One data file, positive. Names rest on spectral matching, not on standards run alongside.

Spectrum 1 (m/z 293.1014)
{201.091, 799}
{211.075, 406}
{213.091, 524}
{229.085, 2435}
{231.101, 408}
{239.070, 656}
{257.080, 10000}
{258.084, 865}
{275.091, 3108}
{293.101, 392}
Level 2: Altenuene | C15H16O6 | [M+H]+ | COc1cc(O)c2c(c1)C1=CC(O)C(O)CC1(C)OC2=O Stereochemistry is not determined. Class: Organoheterocyclic compounds > Benzopyrans. Eluted at 0.1 min.
Peaks: m/z 201.091 C13H13O2+ (loss of C2H4O4); m/z 211.075 C14H11O2+ (loss of CH6O4); m/z 213.091 C14H13O2+ (loss of CH4O4); m/z 229.085 C14H13O3+ (loss of CH2O2 + H2O); m/z 231.101 C14H15O3+ (loss of CH2O3); m/z 239.070 C15H11O3+ (loss of 3 H2O); m/z 257.080 C15H13O4+ (loss of 2 H2O); m/z 275.091 C15H15O5+ (loss of H2O); m/z 293.101 C15H17O6+ precursor

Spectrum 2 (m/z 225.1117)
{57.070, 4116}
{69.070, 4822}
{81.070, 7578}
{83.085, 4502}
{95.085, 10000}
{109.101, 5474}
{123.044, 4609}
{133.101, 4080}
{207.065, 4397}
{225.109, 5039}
No confident match or formula. Eluted at 0.2 min.

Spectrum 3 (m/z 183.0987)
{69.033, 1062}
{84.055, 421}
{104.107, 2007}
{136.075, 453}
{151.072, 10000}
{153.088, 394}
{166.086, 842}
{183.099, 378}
The ion is C6H11N6O+. Possibly formed in the source. (p = 0.94). Eluted at 0.3 min.
Peaks: m/z 84.055 C3H6N3+ (loss of C3H5N3O); m/z 183.099 C6H11N6O+ precursor

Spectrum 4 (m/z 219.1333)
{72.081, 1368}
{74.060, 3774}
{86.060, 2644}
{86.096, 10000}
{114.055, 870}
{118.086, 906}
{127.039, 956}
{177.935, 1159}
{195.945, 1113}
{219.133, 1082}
C9H19N2O4+; most likely C9H18N2O4 as [M+H]+. No structure assigned. Class: Carboxylic acids and derivatives. (p = 0.94). Eluted at 0.4 min.
Peaks: m/z 72.081 C4H10N+; m/z 74.060 C3H8NO+; m/z 86.060 C4H8NO+; m/z 86.096 C5H12N+; m/z 114.055 C5H8NO2+; m/z 118.086 C5H12NO2+; m/z 127.039 C6H7O3+ (loss of C3H12N2O); m/z 219.133 C9H19N2O4+ precursor

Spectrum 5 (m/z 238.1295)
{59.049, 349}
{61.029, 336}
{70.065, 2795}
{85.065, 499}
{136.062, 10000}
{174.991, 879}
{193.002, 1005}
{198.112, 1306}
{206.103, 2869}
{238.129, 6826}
C10H16N5O2+; most likely C10H15N5O2 as [M+H]+. No structure assigned. Class: Imidazopyrimidines. (p = 0.90). Eluted at 0.4 min.
Peaks: m/z 70.065 C4H8N+; m/z 85.065 C5H9O+; m/z 136.062 C5H6N5+; m/z 206.103 C9H12N5O+ (loss of CH4O); m/z 238.129 C10H16N5O2+ precursor

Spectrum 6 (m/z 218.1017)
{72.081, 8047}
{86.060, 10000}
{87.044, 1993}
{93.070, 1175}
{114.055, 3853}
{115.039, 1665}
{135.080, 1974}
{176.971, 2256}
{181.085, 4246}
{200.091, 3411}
C9H16NO5+; most likely C9H15NO5 as [M+H]+. No structure assigned. Class: Carboxylic acids and derivatives. (p = 0.97). Eluted at 0.4 min.
Peaks: m/z 72.081 C4H10N+; m/z 86.060 C4H8NO+; m/z 87.044 C4H7O2+; m/z 93.070 C7H9+; m/z 114.055 C5H8NO2+; m/z 115.039 C5H7O3+; m/z 200.091 C9H14NO4+ (loss of H2O)

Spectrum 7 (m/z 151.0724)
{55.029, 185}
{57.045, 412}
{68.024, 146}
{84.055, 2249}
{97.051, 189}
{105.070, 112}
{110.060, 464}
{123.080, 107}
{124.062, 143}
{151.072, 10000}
The ion is C5H7N6+. Possibly formed in the source. (p = 0.92). Eluted at 0.4 min.
Peaks: m/z 55.029 C2H3N2+ (loss of C3H4N4); m/z 57.045 C2H5N2+ (loss of C3H2N4); m/z 84.055 C3H6N3+ (loss of C2HN3); m/z 151.072 C5H7N6+ precursor

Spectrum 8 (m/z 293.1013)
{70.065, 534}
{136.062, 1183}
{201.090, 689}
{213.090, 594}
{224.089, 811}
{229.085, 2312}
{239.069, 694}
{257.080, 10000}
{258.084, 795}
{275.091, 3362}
Tentative: Altenuene (C15H16O6, [M+H]+), COc1cc(O)c2c(c1)C1=CC(O)C(O)CC1(C)OC2=O, or a close isomer. Class: Benzopyrans. Eluted at 0.5 min.
Peaks: m/z 201.090 C13H13O2+ (loss of C2H4O4); m/z 213.090 C14H13O2+ (loss of CH4O4); m/z 229.085 C14H13O3+ (loss of CH2O2 + H2O); m/z 239.069 C15H11O3+ (loss of 3 H2O); m/z 257.080 C15H13O4+ (loss of 2 H2O); m/z 275.091 C15H15O5+ (loss of H2O)

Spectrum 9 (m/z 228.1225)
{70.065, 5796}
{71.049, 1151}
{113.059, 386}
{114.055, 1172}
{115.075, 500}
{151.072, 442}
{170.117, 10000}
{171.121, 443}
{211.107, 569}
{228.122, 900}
The ion is C11H18NO4+. (p = 0.99). Eluted at 0.6 min.
Peaks: m/z 70.065 C4H8N+; m/z 71.049 C4H7O+; m/z 114.055 C5H8NO2+; m/z 115.075 C6H11O2+; m/z 170.117 C9H16NO2+ (loss of C2H2O2); m/z 228.122 C11H18NO4+ precursor

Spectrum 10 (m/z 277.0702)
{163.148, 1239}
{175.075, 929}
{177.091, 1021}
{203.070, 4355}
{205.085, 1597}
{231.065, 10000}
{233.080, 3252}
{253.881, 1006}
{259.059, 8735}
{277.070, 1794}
C14H13O6+; most likely C14H12O6 as [M+H]+. No structure assigned. (p = 0.95). Eluted at 0.6 min.
Peaks: m/z 175.075 C11H11O2+; m/z 177.091 C11H13O2+ (loss of C3O4); m/z 203.070 C12H11O3+ (loss of C2H2O3); m/z 205.085 C12H13O3+ (loss of C2O3); m/z 231.065 C13H11O4+ (loss of CH2O2); m/z 233.080 C13H13O4+ (loss of CO2); m/z 259.059 C14H11O5+ (loss of H2O); m/z 277.070 C14H13O6+ precursor

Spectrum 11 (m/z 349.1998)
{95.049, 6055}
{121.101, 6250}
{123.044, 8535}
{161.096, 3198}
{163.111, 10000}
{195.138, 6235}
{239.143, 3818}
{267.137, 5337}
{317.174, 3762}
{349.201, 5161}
Level 4: C20H29O5+. Eluted at 0.7 min.
Peaks: m/z 95.049 C6H7O+; m/z 121.101 C9H13+; m/z 123.044 C7H7O2+; m/z 161.096 C11H13O+; m/z 163.111 C11H15O+; m/z 195.138 C12H19O2+; m/z 239.143 C17H19O+; m/z 267.137 C18H19O2+ (loss of C2H10O3); m/z 317.174 C19H25O4+ (loss of CH4O); m/z 349.201 C20H29O5+ precursor

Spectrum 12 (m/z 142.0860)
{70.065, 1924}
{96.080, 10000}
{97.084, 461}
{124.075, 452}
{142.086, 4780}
The ion is C7H12NO2+. (p = 1.00). Eluted at 0.7 min.
Peaks: m/z 70.065 C4H8N+ (loss of C3H4O2); m/z 96.080 C6H10N+ (loss of CH2O2); m/z 124.075 C7H10NO+ (loss of H2O); m/z 142.086 C7H12NO2+ precursor

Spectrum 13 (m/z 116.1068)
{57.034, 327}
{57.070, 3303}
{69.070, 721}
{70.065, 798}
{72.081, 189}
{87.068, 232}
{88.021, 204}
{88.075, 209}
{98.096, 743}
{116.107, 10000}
The ion is C6H14NO+. (p = 1.00). Eluted at 0.8 min.
Peaks: m/z 57.034 C3H5O+ (loss of C3H9N); m/z 57.070 C4H9+ (loss of C2H5NO); m/z 69.070 C5H9+ (loss of CH5NO); m/z 70.065 C4H8N+ (loss of C2H6O); m/z 72.081 C4H10N+ (loss of C2H4O); m/z 88.075 C4H10NO+ (loss of C2H4); m/z 98.096 C6H12N+ (loss of H2O); m/z 116.107 C6H14NO+ precursor

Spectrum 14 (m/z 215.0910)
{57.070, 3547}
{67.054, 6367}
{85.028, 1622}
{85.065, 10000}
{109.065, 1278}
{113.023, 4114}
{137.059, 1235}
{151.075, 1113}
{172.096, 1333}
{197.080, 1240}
C10H15O5+; most likely C10H14O5 as [M+H]+. No structure assigned. (p = 0.82). Eluted at 0.8 min.
Peaks: m/z 57.070 C4H9+; m/z 67.054 C5H7+; m/z 85.028 C4H5O2+; m/z 85.065 C5H9O+; m/z 109.065 C7H9O+; m/z 113.023 C5H5O3+; m/z 137.059 C8H9O2+ (loss of C2H6O3); m/z 151.075 C9H11O2+ (loss of CH2O2 + H2O); m/z 197.080 C10H13O4+ (loss of H2O)
Chance of each structure for C10H14O5 [M+H]+: 0.20 Decarestrictine B, CC1CC2OC2C(O)CC(=O)CC(=O)O1; 0.80 none of these

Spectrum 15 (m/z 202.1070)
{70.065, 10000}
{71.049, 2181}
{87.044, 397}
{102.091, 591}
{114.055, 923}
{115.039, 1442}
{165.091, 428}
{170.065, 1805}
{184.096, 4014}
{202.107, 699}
The ion is C9H16NO4+. (p = 1.00). Eluted at 0.8 min.
Peaks: m/z 70.065 C4H8N+; m/z 71.049 C4H7O+; m/z 102.091 C5H12NO+; m/z 114.055 C5H8NO2+ (loss of C4H8O2); m/z 115.039 C5H7O3+ (loss of C4H9NO); m/z 184.096 C9H14NO3+ (loss of H2O); m/z 202.107 C9H16NO4+ precursor

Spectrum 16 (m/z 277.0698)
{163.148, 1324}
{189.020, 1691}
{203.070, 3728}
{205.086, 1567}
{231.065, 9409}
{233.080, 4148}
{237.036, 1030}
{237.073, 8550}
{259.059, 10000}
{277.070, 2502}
C14H13O6+; most likely C14H12O6 as [M+H]+. No structure assigned. (p = 0.91). Eluted at 0.9 min.
Peaks: m/z 203.070 C12H11O3+ (loss of C2H2O3); m/z 205.086 C12H13O3+ (loss of C2O3); m/z 231.065 C13H11O4+ (loss of CH2O2); m/z 233.080 C13H13O4+ (loss of CO2); m/z 259.059 C14H11O5+ (loss of H2O); m/z 277.070 C14H13O6+ precursor

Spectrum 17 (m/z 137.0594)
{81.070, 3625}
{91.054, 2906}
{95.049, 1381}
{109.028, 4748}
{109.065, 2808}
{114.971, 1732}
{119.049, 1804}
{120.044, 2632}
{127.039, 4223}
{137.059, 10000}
The ion is C8H9O2+. (p = 1.00). Eluted at 0.9 min.
Peaks: m/z 81.070 C6H9+ (loss of C2O2); m/z 91.054 C7H7+ (loss of CH2O2); m/z 95.049 C6H7O+ (loss of C2H2O); m/z 109.028 C6H5O2+ (loss of C2H4); m/z 109.065 C7H9O+ (loss of CO); m/z 119.049 C8H7O+ (loss of H2O); m/z 137.059 C8H9O2+ precursor

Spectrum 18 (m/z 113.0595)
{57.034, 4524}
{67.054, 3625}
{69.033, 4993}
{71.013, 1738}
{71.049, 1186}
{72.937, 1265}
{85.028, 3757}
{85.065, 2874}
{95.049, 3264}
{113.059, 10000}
The ion is C6H9O2+. (p = 1.00). Eluted at 0.9 min.
Peaks: m/z 57.034 C3H5O+ (loss of C3H4O); m/z 67.054 C5H7+ (loss of CH2O2); m/z 69.033 C4H5O+ (loss of C2H4O); m/z 71.013 C3H3O2+ (loss of C3H6); m/z 71.049 C4H7O+ (loss of C2H2O); m/z 85.028 C4H5O2+ (loss of C2H4); m/z 85.065 C5H9O+ (loss of CO); m/z 95.049 C6H7O+ (loss of H2O); m/z 113.059 C6H9O2+ precursor

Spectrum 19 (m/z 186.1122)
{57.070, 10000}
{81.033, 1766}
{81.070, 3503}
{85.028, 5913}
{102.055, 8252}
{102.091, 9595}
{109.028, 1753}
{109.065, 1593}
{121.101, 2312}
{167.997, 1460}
The ion is C9H16NO3+. (p = 0.99). Eluted at 0.9 min.
Peaks: m/z 57.070 C4H9+; m/z 81.033 C5H5O+; m/z 81.070 C6H9+; m/z 85.028 C4H5O2+; m/z 102.055 C4H8NO2+ (loss of C5H8O); m/z 102.091 C5H12NO+ (loss of C4H4O2); m/z 109.028 C6H5O2+ (loss of C3H11NO); m/z 109.065 C7H9O+ (loss of C2H7NO2)

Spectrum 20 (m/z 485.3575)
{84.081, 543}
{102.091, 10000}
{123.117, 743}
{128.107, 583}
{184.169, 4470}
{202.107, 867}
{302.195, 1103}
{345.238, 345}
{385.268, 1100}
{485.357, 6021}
C26H49N2O6+; most likely C26H48N2O6 as [M+H]+. No structure assigned. Class: Piperidines. (p = 0.98). Eluted at 0.9 min.
Peaks: m/z 84.081 C5H10N+; m/z 102.091 C5H12NO+; m/z 123.117 C9H15+; m/z 128.107 C7H14NO+; m/z 184.169 C11H22NO+; m/z 202.107 C9H16NO4+; m/z 302.195 C15H28NO5+; m/z 385.268 C20H37N2O5+; m/z 485.357 C26H49N2O6+ precursor
Chance of each structure for C26H48N2O6 [M+H]+: 0.49 CC1(C)CC(OC(=O)CCC(=O)OC2CC(C)(C)N(CCO)C(C)(C)C2)CC(C)(C)N1CCO; 0.05 CCON1C(C)(C)CC(OC(=O)CCC(=O)OC2CC(C)(C)N(OCC)C(C)(C)C2)CC1(C)C; 0.46 none of these

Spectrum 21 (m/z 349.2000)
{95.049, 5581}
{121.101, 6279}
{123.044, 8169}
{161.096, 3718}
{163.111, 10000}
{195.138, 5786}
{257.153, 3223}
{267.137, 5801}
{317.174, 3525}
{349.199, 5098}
The ion is C20H29O5+. (p = 0.99). Eluted at 0.9 min.
Peaks: m/z 95.049 C6H7O+; m/z 121.101 C9H13+; m/z 123.044 C7H7O2+; m/z 161.096 C11H13O+; m/z 163.111 C11H15O+; m/z 195.138 C12H19O2+; m/z 257.153 C17H21O2+ (loss of C3H8O3); m/z 267.137 C18H19O2+ (loss of C2H10O3); m/z 317.174 C19H25O4+ (loss of CH4O); m/z 349.199 C20H29O5+ precursor

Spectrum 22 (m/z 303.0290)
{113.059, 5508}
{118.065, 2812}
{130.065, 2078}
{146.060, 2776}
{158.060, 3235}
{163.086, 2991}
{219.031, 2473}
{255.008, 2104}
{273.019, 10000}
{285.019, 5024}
C12H13Cl2N2O3+; most likely C12H12Cl2N2O3 as [M+H]+. No structure assigned. (p = 0.92). Eluted at 0.9 min.
Peaks: m/z 113.059 C6H9O2+; m/z 118.065 C8H8N+; m/z 130.065 C9H8N+; m/z 146.060 C9H8NO+; m/z 158.060 C10H8NO+; m/z 163.086 C9H11N2O+; m/z 219.031 C11H8ClN2O+ (loss of CH5ClO2); m/z 255.008 C11H9Cl2N2O+ (loss of CH4O2); m/z 273.019 C11H11Cl2N2O2+ (loss of CH2O); m/z 285.019 C12H11Cl2N2O2+ (loss of H2O)

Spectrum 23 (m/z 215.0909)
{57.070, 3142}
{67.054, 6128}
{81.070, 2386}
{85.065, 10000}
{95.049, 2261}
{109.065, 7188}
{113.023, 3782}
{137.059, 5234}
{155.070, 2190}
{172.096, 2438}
The ion is C10H15O5+. (p = 1.00). Eluted at 1.0 min.
Peaks: m/z 57.070 C4H9+; m/z 67.054 C5H7+; m/z 81.070 C6H9+; m/z 85.065 C5H9O+; m/z 95.049 C6H7O+; m/z 109.065 C7H9O+; m/z 113.023 C5H5O3+; m/z 137.059 C8H9O2+ (loss of C2H6O3); m/z 155.070 C8H11O3+ (loss of C2H4O2)

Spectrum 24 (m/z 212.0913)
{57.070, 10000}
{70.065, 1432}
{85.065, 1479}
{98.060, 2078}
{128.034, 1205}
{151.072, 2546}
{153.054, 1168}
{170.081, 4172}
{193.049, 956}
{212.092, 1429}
The ion is C10H14NO4+. (p = 1.00). Eluted at 1.1 min.
Peaks: m/z 57.070 C4H9+; m/z 70.065 C4H8N+; m/z 85.065 C5H9O+; m/z 98.060 C5H8NO+; m/z 128.034 C5H6NO3+ (loss of C5H8O); m/z 153.054 C8H9O3+ (loss of C2H5NO); m/z 170.081 C8H12NO3+ (loss of C2H2O); m/z 212.092 C10H14NO4+ precursor

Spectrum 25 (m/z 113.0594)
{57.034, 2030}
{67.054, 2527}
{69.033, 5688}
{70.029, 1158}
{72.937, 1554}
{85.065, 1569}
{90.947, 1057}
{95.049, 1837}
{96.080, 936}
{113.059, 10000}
The ion is C6H9O2+. (p = 1.00). Eluted at 1.1 min.
Peaks: m/z 57.034 C3H5O+ (loss of C3H4O); m/z 67.054 C5H7+ (loss of CH2O2); m/z 69.033 C4H5O+ (loss of C2H4O); m/z 85.065 C5H9O+ (loss of CO); m/z 95.049 C6H7O+ (loss of H2O); m/z 113.059 C6H9O2+ precursor
Chance of each structure for C6H10O3 [M+H-H2O]+: 0.14 (Hydroxyethyl)methacrylate, C=C(C)C(=O)OCCO; 0.86 none of these

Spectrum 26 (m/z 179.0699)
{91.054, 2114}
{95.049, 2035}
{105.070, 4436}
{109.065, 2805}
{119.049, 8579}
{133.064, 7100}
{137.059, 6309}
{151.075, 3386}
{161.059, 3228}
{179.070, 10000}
The ion is C10H11O3+. Possibly formed in the source. (p = 1.00). Eluted at 1.2 min.
Peaks: m/z 91.054 C7H7+ (loss of C3H4O3); m/z 95.049 C6H7O+ (loss of C4H4O2); m/z 105.070 C8H9+ (loss of C2H2O3); m/z 109.065 C7H9O+ (loss of C3H2O2); m/z 119.049 C8H7O+ (loss of C2H4O2); m/z 133.064 C9H9O+ (loss of CH2O2); m/z 137.059 C8H9O2+ (loss of C2H2O); m/z 151.075 C9H11O2+ (loss of CO); m/z 161.059 C10H9O2+ (loss of H2O); m/z 179.070 C10H11O3+ precursor

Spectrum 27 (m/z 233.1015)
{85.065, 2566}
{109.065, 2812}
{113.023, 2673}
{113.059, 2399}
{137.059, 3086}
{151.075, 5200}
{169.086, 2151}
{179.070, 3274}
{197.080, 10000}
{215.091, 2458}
The ion is C10H17O6+. (p = 0.93). Eluted at 1.2 min.
Peaks: m/z 85.065 C5H9O+; m/z 109.065 C7H9O+; m/z 113.023 C5H5O3+; m/z 113.059 C6H9O2+; m/z 137.059 C8H9O2+ (loss of C2H8O4); m/z 151.075 C9H11O2+ (loss of CH6O4); m/z 169.086 C9H13O3+ (loss of CH2O2 + H2O); m/z 179.070 C10H11O3+ (loss of 3 H2O); m/z 197.080 C10H13O4+ (loss of 2 H2O); m/z 215.091 C10H15O5+ (loss of H2O)
Chance of each structure for C10H16O6 [M+H]+: 0.18 CC1CC2OC2C(O)C(O)C(O)CC(=O)O1; 0.82 none of these

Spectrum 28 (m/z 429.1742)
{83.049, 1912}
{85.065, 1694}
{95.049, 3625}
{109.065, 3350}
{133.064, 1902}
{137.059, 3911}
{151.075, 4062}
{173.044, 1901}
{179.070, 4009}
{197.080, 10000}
The ion is C20H29O10+. (p = 0.98). Eluted at 1.2 min.
Peaks: m/z 83.049 C5H7O+; m/z 85.065 C5H9O+; m/z 95.049 C6H7O+; m/z 109.065 C7H9O+; m/z 133.064 C9H9O+; m/z 137.059 C8H9O2+; m/z 151.075 C9H11O2+; m/z 173.044 C7H9O5+; m/z 179.070 C10H11O3+; m/z 197.080 C10H13O4+

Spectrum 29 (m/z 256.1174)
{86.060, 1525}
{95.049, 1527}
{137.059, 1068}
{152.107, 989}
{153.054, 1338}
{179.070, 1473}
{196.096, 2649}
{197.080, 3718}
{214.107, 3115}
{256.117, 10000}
The ion is C12H18NO5+. (p = 0.99). Eluted at 1.2 min.
Peaks: m/z 86.060 C4H8NO+; m/z 95.049 C6H7O+; m/z 137.059 C8H9O2+; m/z 152.107 C9H14NO+; m/z 153.054 C8H9O3+; m/z 179.070 C10H11O3+ (loss of C2H7NO2); m/z 196.096 C10H14NO3+ (loss of C2H4O2); m/z 197.080 C10H13O4+ (loss of C2H5NO); m/z 214.107 C10H16NO4+ (loss of C2H2O); m/z 256.117 C12H18NO5+ precursor

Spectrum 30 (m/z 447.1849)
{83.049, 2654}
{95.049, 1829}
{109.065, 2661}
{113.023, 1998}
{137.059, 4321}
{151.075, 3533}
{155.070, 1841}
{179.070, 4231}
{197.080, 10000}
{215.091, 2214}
Ion formula probably C20H31O11+. (p = 0.78). Eluted at 1.2 min.
Peaks: m/z 83.049 C5H7O+; m/z 95.049 C6H7O+; m/z 109.065 C7H9O+; m/z 113.023 C5H5O3+; m/z 137.059 C8H9O2+; m/z 151.075 C9H11O2+; m/z 155.070 C8H11O3+; m/z 179.070 C10H11O3+; m/z 197.080 C10H13O4+; m/z 215.091 C10H15O5+

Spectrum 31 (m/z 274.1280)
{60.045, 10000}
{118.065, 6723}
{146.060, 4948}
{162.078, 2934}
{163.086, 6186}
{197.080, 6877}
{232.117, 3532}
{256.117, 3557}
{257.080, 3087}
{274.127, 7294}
The ion is C12H20NO6+. This ion alone may not settle the call. (p = 0.91). Eluted at 1.2 min.
Peaks: m/z 60.045 C2H6NO+; m/z 118.065 C8H8N+; m/z 146.060 C9H8NO+; m/z 197.080 C10H13O4+ (loss of C2H7NO2); m/z 232.117 C10H18NO5+ (loss of C2H2O); m/z 256.117 C12H18NO5+ (loss of H2O); m/z 274.127 C12H20NO6+ precursor

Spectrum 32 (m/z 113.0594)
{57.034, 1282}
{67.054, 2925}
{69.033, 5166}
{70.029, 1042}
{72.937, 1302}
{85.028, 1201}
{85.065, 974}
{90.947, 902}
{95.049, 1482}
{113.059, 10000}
The ion is C6H9O2+. (p = 1.00). Eluted at 1.2 min.
Peaks: m/z 57.034 C3H5O+ (loss of C3H4O); m/z 67.054 C5H7+ (loss of CH2O2); m/z 69.033 C4H5O+ (loss of C2H4O); m/z 85.028 C4H5O2+ (loss of C2H4); m/z 85.065 C5H9O+ (loss of CO); m/z 95.049 C6H7O+ (loss of H2O); m/z 113.059 C6H9O2+ precursor
Chance of each structure for C6H10O3 [M+H-H2O]+: 0.14 (Hydroxyethyl)methacrylate, C=C(C)C(=O)OCCO; 0.86 none of these

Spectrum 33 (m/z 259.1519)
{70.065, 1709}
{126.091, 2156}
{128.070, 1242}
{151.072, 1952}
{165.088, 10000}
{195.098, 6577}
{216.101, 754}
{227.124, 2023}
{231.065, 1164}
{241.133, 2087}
C9H19N6O3+; most likely C9H18N6O3 as [M+H]+. No structure assigned. (p = 0.92). Eluted at 1.3 min.
Peaks: m/z 70.065 C4H8N+; m/z 128.070 C6H10NO2+; m/z 165.088 C6H9N6+ (loss of C3H10O3); m/z 195.098 C7H11N6O+ (loss of C2H8O2); m/z 227.124 C8H15N6O2+ (loss of CH4O)
Chance of each structure for C9H18N6O3 [M+H]+: 0.45 COCNc1nc(NCOC)nc(NCOC)n1; 0.24 COCNc1nc(N)nc(N(COC)COC)n1; 0.31 none of these

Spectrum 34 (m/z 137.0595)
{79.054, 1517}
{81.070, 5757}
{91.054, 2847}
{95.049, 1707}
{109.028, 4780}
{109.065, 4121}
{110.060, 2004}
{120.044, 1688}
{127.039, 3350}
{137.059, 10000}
The ion is C8H9O2+. (p = 1.00). Eluted at 1.3 min.
Peaks: m/z 79.054 C6H7+ (loss of C2H2O2); m/z 81.070 C6H9+ (loss of C2O2); m/z 91.054 C7H7+ (loss of CH2O2); m/z 95.049 C6H7O+ (loss of C2H2O); m/z 109.028 C6H5O2+ (loss of C2H4); m/z 109.065 C7H9O+ (loss of CO); m/z 137.059 C8H9O2+ precursor

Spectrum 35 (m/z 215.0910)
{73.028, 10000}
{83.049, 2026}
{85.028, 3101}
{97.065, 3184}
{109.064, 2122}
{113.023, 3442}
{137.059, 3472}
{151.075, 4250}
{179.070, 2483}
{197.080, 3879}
The ion is C10H15O5+. (p = 0.99). Eluted at 1.3 min.
Peaks: m/z 73.028 C3H5O2+; m/z 83.049 C5H7O+; m/z 85.028 C4H5O2+; m/z 97.065 C6H9O+; m/z 109.064 C7H9O+; m/z 113.023 C5H5O3+; m/z 137.059 C8H9O2+ (loss of C2H6O3); m/z 151.075 C9H11O2+ (loss of CH2O2 + H2O); m/z 179.070 C10H11O3+ (loss of 2 H2O); m/z 197.080 C10H13O4+ (loss of H2O)

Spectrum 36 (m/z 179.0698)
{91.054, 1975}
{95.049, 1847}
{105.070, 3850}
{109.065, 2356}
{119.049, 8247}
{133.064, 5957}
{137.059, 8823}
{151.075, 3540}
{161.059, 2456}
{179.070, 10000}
The ion is C10H11O3+. Possibly formed in the source. (p = 1.00). Eluted at 1.3 min.
Peaks: m/z 91.054 C7H7+ (loss of C3H4O3); m/z 95.049 C6H7O+ (loss of C4H4O2); m/z 105.070 C8H9+ (loss of C2H2O3); m/z 109.065 C7H9O+ (loss of C3H2O2); m/z 119.049 C8H7O+ (loss of C2H4O2); m/z 133.064 C9H9O+ (loss of CH2O2); m/z 137.059 C8H9O2+ (loss of C2H2O); m/z 151.075 C9H11O2+ (loss of CO); m/z 161.059 C10H9O2+ (loss of H2O); m/z 179.070 C10H11O3+ precursor

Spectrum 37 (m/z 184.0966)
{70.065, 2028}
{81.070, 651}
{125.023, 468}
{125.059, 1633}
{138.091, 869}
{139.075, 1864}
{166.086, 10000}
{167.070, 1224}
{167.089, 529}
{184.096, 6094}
C9H14NO3+; most likely C9H13NO3 as [M+H]+. No structure assigned. (p = 0.78). Eluted at 1.3 min.
Peaks: m/z 70.065 C4H8N+; m/z 81.070 C6H9+; m/z 125.023 C6H5O3+ (loss of C3H9N); m/z 125.059 C7H9O2+ (loss of C2H5NO); m/z 138.091 C8H12NO+ (loss of CH2O2); m/z 139.075 C8H11O2+ (loss of CH3NO); m/z 166.086 C9H12NO2+ (loss of H2O); m/z 167.070 C9H11O3+ (loss of NH3); m/z 184.096 C9H14NO3+ precursor
Chance of each structure for C9H13NO3 [M+H]+: 0.16 3-Aipta, CC(=O)C1=C(O)C(C(C)C)NC1=O; 0.84 none of these

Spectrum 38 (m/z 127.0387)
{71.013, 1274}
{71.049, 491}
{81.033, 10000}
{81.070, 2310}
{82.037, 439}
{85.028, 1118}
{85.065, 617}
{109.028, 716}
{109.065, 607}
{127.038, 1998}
The ion is C6H7O3+. (p = 1.00). Eluted at 1.4 min.
Peaks: m/z 71.013 C3H3O2+ (loss of C3H4O); m/z 71.049 C4H7O+ (loss of C2O2); m/z 81.033 C5H5O+ (loss of CH2O2); m/z 85.028 C4H5O2+ (loss of C2H2O); m/z 109.028 C6H5O2+ (loss of H2O); m/z 127.038 C6H7O3+ precursor

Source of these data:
Species named by the depositors: Alternaria
Acquired on: Q Exactive
Study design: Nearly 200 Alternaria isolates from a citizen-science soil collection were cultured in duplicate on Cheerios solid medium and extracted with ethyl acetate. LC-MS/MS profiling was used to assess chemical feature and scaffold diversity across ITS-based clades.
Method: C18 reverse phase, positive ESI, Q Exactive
Extract: ethyl acetate
Material: fungal culture extract
Time: 3 weeks
Study: Chemical and Genetic Fungal Diversity
Tags: LCMS, ALTERNARIA
